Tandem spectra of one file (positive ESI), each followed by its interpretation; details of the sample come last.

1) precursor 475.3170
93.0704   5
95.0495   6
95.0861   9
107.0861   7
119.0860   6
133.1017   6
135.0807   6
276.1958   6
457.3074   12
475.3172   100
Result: The ion is C27H43N2O5+. It comes off at 441 s.
Peaks:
475.3172: precursor
457.3074: C27H41N2O4+ (H2O lost)
135.0807: C9H11O+
133.1017: C10H13+
119.0860: C9H11+
107.0861: C8H11+
95.0861: C7H11+
95.0495: C6H7O+
93.0704: C7H9+

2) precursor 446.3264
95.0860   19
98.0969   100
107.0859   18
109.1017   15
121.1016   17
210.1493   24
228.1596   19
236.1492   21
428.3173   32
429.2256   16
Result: The ion is C27H44NO4+. It comes off at 599 s.
Peaks:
428.3173: C27H42NO3+ (H2O lost)
228.1596: C12H22NO3+
210.1493: C12H20NO2+
121.1016: C9H13+
109.1017: C8H13+
107.0859: C8H11+
98.0969: C6H12N+
95.0860: C7H11+

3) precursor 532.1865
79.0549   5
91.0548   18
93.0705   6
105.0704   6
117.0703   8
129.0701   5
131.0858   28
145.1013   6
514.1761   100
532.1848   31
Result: Formula only (level 4): C22H23F2N9O5, [M+H]+. It comes off at 440 s.
Peaks:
532.1848: precursor
514.1761: C22H22F2N9O4+ (H2O lost)
131.0858: C10H11+
129.0701: C10H9+
117.0703: C9H9+
105.0704: C8H9+

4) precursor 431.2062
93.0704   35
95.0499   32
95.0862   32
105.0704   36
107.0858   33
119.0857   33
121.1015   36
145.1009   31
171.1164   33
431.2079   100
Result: Likely formula C24H30O7 ([M+H]+, ion C24H31O7+). It comes off at 521 s.
Possible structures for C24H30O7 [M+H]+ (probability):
Terretonin C, C=C1CC2(O)C3(C)CCC(=O)C(C)(C)C3=C(O)C(=O)C2(C)C2C(=O)OC(C)C(=O)C12C: 15%
COC(=O)C1C(O)C2=CC(=O)CCC2(C)C23OC2CC2(C)C(CCC24CCC(=O)O4)C13: 7%
CC1OC2OC(=O)C3(C)CC4=C(CO)C5=C(CCC4(C)C(C1=O)C23)C(C)(C)OC(=O)C5: 6%
none of these: 72%
Peaks:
431.2079: precursor
121.1015: C9H13+
119.0857: C9H11+
107.0858: C8H11+
105.0704: C8H9+
95.0862: C7H11+
95.0499: C6H7O+
93.0704: C7H9+

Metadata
Source given for the study: environmental samples
Acquired on: Q Exactive
Preparation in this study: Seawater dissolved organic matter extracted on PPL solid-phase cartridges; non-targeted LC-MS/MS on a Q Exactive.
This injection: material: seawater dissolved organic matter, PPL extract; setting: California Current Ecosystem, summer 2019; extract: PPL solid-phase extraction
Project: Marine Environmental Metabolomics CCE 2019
